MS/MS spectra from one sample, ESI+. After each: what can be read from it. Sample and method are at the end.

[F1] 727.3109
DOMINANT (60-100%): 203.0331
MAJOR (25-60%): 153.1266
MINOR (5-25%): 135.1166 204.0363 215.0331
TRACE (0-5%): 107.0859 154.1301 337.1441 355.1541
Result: Composition C42H47O11+; not identified further. Class: Coumarins and derivatives. Retention time: 8.0 min.
Assigned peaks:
135.1166 C10H15+
153.1266 C10H17O+
203.0331 C11H7O4+
215.0331 C12H7O4+

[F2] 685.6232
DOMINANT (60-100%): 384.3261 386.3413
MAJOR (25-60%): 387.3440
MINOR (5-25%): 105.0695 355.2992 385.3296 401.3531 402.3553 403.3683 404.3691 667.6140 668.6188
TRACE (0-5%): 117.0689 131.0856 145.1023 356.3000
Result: Tentative composition C44H81N2O3+. Retention time: 11.1 min.
Possible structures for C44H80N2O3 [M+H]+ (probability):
CCCCCCCCCCCCCCCCCC(=O)NCc1cccc(CNC(=O)CCCCCCCCCCC(O)CCCCCC)c1: 0.26
something else: 0.74
Assigned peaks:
105.0695 C8H9+
355.2992 C25H39O+
384.3261 C26H42NO+
386.3413 C26H44NO+
401.3531 C26H45N2O+
403.3683 C26H47N2O+
667.6140 C44H79N2O2+ (H2O lost)

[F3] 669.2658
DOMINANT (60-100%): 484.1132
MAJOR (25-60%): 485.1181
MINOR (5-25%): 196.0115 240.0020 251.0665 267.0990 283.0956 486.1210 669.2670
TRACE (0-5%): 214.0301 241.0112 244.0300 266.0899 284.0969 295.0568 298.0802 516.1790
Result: Unknown. Retention time: 7.4 min.

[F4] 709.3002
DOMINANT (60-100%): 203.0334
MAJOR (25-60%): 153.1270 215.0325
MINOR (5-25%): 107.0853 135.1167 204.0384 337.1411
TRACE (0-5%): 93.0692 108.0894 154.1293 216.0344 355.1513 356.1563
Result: Composition C42H45O10+; not identified further. Class: Coumarins and derivatives. Retention time: 8.6 min.
Possible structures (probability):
Epoxybergamottin, CC(=CCOc1c2ccoc2cc2oc(=O)ccc12)CCC1OC1(C)C as [2M+H]+: 0.25
Lansiumarin C, C=C(C)C(O)CCC(C)=CCOc1c2occc2cc2ccc(=O)oc12 as [2M+H]+: 0.13
C=C(C)C(CCC(C)=CCOc1c2ccoc2cc2oc(=O)ccc12)OC(C)(C)C(O)CCC(C)=CCOc1c2ccoc2cc2oc(=O)ccc12 as [M+H]+: 0.10
CC(=CCOc1c2c(cc3occc13)OC1(C=C2)OC(CCC(C)=CCOc2c3ccoc3cc3oc(=O)ccc23)C(C)(C)O1)CCC1OC1(C)C as [M+H]+: 0.06
CC(=CCOc1c2occc2cc2ccc(=O)oc12)CCC1OC1(C)C as [2M+H]+: 0.06
something else: 0.40
Assigned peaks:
107.0853 C8H11+
135.1167 C10H15+
153.1270 C10H17O+
203.0334 C11H7O4+
215.0325 C12H7O4+

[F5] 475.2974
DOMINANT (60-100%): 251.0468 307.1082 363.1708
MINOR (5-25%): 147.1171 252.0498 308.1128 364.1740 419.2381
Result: Likely formula C28H43O4P ([M+H]+, ion C28H44O4P+). Class: Organic phosphoric acids and derivatives. Retention time: 8.2 min.
Possible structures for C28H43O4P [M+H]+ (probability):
bis(2,4-ditert-butylphenyl) hydrogen phosphate, CC(C)(C)c1ccc(OP(=O)(O)Oc2ccc(C(C)(C)C)cc2C(C)(C)C)c(C(C)(C)C)c1: 0.30
bis(2,6-ditert-butylphenyl) hydrogen phosphate, CC(C)(C)c1cccc(C(C)(C)C)c1OP(=O)(O)Oc1c(C(C)(C)C)cccc1C(C)(C)C: 0.07
CC(C)(C)CC(C)(C)c1ccc(OP(=O)(O)Oc2ccc(C(C)(C)CC(C)(C)C)cc2)cc1: 0.04
bis(3,5-ditert-butylphenyl) hydrogen phosphate, CC(C)(C)c1cc(OP(=O)(O)Oc2cc(C(C)(C)C)cc(C(C)(C)C)c2)cc(C(C)(C)C)c1: 0.03
something else: 0.56
Assigned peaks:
147.1171 C11H15+
251.0468 C12H12O4P+
307.1082 C16H20O4P+
363.1708 C20H28O4P+

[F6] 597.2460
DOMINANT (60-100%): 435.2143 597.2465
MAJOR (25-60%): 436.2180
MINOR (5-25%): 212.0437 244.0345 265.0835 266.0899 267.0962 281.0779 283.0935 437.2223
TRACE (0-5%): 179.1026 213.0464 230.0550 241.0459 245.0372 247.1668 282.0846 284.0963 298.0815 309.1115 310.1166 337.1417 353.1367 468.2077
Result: Likely formula C34H38O8 ([M+Na]+, ion C34H38NaO8+). Class: Coumarins and derivatives. Retention time: 7.5 min.
Assigned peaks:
212.0437 C11H9NaO3+•
244.0345 C11H9NaO5+•
265.0835 C15H14NaO3+
266.0899 C15H15NaO3+•
281.0779 C15H14NaO4+
283.0935 C15H16NaO4+
597.2465 precursor

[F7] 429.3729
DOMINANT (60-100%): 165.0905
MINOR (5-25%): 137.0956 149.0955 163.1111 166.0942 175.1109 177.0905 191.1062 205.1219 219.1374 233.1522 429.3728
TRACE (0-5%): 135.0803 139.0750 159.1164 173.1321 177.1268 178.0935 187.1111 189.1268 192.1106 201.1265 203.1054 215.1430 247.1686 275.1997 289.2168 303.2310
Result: Composition C29H49O2+; not identified further. Class: Prenol lipids. Retention time: 10.6 min.
Possible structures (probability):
Cc1c(C)c2c(c(C)c1O)C=CC(C)(CCCC(C)CCCC(C)CCCC(C)C)O2 as [M+H]+: 0.12
Tocopherylquinone, CC1=C(C)C(=O)C(CCC(C)(O)CCCC(C)CCCC(C)CCCC(C)C)=C(C)C1=O as [M+H-H2O]+: 0.09
Cc1c(C)c2c(c(C)c1O)CCC(C)(CCCC(C)CCCC(C)CCCC(C)(C)O)O2 as [M+H-H2O]+: 0.04
13-hydroxy-alpha-tocopherol, Cc1c(C)c2c(c(C)c1O)CCC(C)(CCCC(C)CCCC(C)CCCC(C)CO)O2 as [M+H-H2O]+: 0.03
something else: 0.72
Assigned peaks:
135.0803 C9H11O+
137.0956 C9H13O+
149.0955 C10H13O+
163.1111 C11H15O+
165.0905 C10H13O2+
175.1109 C12H15O+
177.0905 C11H13O2+
191.1062 C12H15O2+
205.1219 C13H17O2+
219.1374 C14H19O2+
429.3728 precursor

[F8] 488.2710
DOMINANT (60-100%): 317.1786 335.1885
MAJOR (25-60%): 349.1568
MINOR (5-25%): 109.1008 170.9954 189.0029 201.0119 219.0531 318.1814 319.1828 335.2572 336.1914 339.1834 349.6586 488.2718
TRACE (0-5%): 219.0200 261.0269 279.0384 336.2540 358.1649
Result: Not annotated. Retention time: 9.6 min.

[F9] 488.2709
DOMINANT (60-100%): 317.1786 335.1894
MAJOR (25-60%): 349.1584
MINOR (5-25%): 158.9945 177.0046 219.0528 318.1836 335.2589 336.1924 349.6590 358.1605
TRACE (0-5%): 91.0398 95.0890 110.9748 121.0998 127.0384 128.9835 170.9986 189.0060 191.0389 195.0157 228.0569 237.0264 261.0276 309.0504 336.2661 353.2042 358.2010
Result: No annotation. Retention time: 9.6 min.

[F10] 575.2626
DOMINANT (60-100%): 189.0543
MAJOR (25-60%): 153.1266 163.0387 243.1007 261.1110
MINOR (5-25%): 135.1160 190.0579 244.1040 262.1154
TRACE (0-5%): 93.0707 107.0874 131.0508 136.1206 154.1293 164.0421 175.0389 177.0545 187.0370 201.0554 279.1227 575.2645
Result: Composition C34H39O8+; not identified further. This ion alone may not settle the call. Retention time: 8.0 min.
Assigned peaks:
135.1160 C10H15+
153.1266 C10H17O+
163.0387 C9H7O3+
189.0543 C11H9O3+
243.1007 C15H15O3+
261.1110 C15H17O4+
575.2645 precursor

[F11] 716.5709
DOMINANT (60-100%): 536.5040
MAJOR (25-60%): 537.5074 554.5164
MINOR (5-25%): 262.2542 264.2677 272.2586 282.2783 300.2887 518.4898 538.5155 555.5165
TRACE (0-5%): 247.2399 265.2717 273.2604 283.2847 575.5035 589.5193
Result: Unassigned. Retention time: 10.1 min.

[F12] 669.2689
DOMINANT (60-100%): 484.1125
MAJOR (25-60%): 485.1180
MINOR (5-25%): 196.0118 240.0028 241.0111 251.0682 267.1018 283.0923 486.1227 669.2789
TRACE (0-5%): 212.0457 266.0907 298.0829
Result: Unassigned. Retention time: 7.4 min.

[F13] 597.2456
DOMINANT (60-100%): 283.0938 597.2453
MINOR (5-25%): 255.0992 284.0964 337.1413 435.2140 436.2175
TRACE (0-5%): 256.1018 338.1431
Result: Likely formula C34H38O8 ([M+Na]+, ion C34H38NaO8+). Class: Coumarins and derivatives. Retention time: 8.0 min.
Assigned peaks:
255.0992 C14H16NaO3+
283.0938 C15H16NaO4+
337.1413 C19H22NaO4+
597.2453 precursor

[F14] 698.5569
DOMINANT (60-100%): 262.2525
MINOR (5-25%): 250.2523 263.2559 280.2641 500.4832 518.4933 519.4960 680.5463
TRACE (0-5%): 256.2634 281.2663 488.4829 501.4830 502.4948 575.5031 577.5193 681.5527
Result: Likely formula C40H75NO8 ([M+H]+, ion C40H76NO8+). Retention time: 10.2 min.
Assigned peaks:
250.2523 C17H32N+
262.2525 C18H32N+
280.2641 C18H34NO+
500.4832 C34H62NO+
518.4933 C34H64NO2+
680.5463 C40H74NO7+ (H2O lost)

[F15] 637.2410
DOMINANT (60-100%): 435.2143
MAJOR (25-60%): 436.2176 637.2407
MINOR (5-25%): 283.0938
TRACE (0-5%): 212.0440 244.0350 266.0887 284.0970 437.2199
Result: No annotation. Retention time: 7.5 min.

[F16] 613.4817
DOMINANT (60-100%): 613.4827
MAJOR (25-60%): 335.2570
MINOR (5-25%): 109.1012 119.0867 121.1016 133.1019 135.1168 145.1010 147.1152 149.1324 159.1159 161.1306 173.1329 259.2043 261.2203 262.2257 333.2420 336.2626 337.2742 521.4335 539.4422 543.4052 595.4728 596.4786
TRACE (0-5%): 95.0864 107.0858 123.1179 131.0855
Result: Composition C39H65O5+; not identified further. Class: Glycerolipids. Retention time: 10.1 min.
Assigned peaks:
107.0858 C8H11+
109.1012 C8H13+
121.1016 C9H13+
131.0855 C10H11+
133.1019 C10H13+
135.1168 C10H15+
145.1010 C11H13+
149.1324 C11H17+
159.1159 C12H15+
173.1329 C13H17+
259.2043 C18H27O+
261.2203 C18H29O+
333.2420 C21H33O3+
335.2570 C21H35O3+
337.2742 C21H37O3+
521.4335 C36H57O2+ (C3H8O3 lost)
543.4052 C34H55O5+ (C5H10 lost)
595.4728 C39H63O4+ (H2O lost)
613.4827 precursor

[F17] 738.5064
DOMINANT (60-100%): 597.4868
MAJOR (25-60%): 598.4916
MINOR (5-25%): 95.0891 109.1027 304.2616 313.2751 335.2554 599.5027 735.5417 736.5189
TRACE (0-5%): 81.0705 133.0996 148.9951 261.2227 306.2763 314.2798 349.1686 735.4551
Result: PE 36:5, C41H72NO8P, [M+H]+; phosphatidylethanolamine by its class-specific fragments. Retention time: 10.2 min.
Assigned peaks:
81.0705 C6H9+
597.4868 C39H65O4+
599.5027 C39H67O4+

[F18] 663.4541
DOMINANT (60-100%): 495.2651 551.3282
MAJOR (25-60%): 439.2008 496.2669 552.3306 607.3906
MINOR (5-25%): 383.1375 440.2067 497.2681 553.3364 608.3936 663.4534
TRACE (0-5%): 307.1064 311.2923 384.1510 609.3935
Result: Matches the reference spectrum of Tris(2,4-di-tert-butylphenyl)phosphate. Formula C42H63O4P, ion [M+H]+, structure CC(C)(C)c1ccc(OP(=O)(Oc2ccc(C(C)(C)C)cc2C(C)(C)C)Oc2ccc(C(C)(C)C)cc2C(C)(C)C)c(C(C)(C)C)c1. Retention time: 11.8 min.
Assigned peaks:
439.2008 C26H32O4P+
495.2651 C30H40O4P+
551.3282 C34H48O4P+
607.3906 C38H56O4P+ (C4H8 lost)
663.4534 precursor

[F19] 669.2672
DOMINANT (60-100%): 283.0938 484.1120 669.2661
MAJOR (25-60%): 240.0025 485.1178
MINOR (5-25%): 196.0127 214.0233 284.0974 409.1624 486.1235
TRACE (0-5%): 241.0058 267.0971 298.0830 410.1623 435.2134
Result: Unassigned. Retention time: 7.7 min.

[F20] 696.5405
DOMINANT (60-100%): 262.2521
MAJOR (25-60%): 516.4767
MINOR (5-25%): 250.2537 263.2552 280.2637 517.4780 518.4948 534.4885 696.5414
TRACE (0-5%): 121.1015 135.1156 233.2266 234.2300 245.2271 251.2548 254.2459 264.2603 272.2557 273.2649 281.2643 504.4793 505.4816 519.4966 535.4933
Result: Likely formula C40H73NO8 ([M+H]+, ion C40H74NO8+). Class: Sphingolipids. Retention time: 9.9 min.
Assigned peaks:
233.2266 C17H29+
262.2521 C18H32N+
280.2637 C18H34NO+
516.4767 C34H62NO2+
534.4885 C34H64NO3+
696.5414 precursor

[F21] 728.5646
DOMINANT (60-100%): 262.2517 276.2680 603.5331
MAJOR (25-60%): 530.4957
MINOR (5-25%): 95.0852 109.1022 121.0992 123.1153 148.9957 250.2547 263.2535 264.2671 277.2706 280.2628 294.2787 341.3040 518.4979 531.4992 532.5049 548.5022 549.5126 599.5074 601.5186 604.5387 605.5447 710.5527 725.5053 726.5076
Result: Likely formula C41H77NO9 ([M+H]+, ion C41H78NO9+). Class: Sphingolipids. Retention time: 10.2 min.
Assigned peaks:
95.0852 C7H11+
262.2517 C18H32N+
264.2671 C18H34N+
276.2680 C19H34N+
280.2628 C18H34NO+
294.2787 C19H36NO+
341.3040 C21H41O3+
548.5022 C35H66NO3+
601.5186 C39H69O4+
603.5331 C39H71O4+
710.5527 C41H76NO8+ (H2O lost)

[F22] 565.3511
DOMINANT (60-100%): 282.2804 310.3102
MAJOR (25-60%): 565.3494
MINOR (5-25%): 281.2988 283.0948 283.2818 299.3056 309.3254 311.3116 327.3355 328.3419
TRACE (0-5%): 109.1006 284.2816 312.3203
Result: Unassigned. Retention time: 9.5 min.

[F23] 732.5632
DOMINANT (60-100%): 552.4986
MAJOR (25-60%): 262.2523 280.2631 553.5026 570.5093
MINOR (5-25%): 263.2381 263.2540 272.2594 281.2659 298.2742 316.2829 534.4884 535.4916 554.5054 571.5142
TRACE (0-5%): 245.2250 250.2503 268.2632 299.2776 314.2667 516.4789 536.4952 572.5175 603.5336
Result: Likely formula C40H77NO10 ([M+H]+, ion C40H78NO10+). Class: Sphingolipids. Retention time: 9.6 min.
Assigned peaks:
262.2523 C18H32N+
280.2631 C18H34NO+
298.2742 C18H36NO2+
316.2829 C18H38NO3+
534.4884 C34H64NO3+
552.4986 C34H66NO4+
570.5093 C34H68NO5+

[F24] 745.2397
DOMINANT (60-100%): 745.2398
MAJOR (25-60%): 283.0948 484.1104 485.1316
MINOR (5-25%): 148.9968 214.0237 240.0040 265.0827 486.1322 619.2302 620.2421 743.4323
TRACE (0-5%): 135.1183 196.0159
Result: Unassigned. Retention time: 7.6 min.

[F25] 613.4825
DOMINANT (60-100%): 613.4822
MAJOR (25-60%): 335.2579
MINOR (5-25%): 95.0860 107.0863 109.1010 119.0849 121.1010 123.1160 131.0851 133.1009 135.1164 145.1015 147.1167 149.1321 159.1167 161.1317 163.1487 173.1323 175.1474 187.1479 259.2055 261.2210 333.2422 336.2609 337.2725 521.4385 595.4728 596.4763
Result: Composition C39H65O5+; not identified further. Class: Glycerolipids. Retention time: 9.6 min.
Assigned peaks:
95.0860 C7H11+
109.1010 C8H13+
119.0849 C9H11+
121.1010 C9H13+
123.1160 C9H15+
131.0851 C10H11+
133.1009 C10H13+
135.1164 C10H15+
145.1015 C11H13+
147.1167 C11H15+
149.1321 C11H17+
159.1167 C12H15+
161.1317 C12H17+
163.1487 C12H19+
173.1323 C13H17+
175.1474 C13H19+
187.1479 C14H19+
259.2055 C18H27O+
261.2210 C18H29O+
333.2422 C21H33O3+
335.2579 C21H35O3+
337.2725 C21H37O3+
595.4728 C39H63O4+ (H2O lost)
613.4822 precursor

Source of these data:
Source given for the study: food metagenome
Acquired on: maXis
Sample: extract: ethanol-water (19:1); setting: solid material, frozen; method: C18 reverse phase UHPLC, ESI positive, Bruker maXis impact HD; food category: food_source_plant; material: Pomelo_peel
Title: GFOP - Food - Beverage - Data set 1
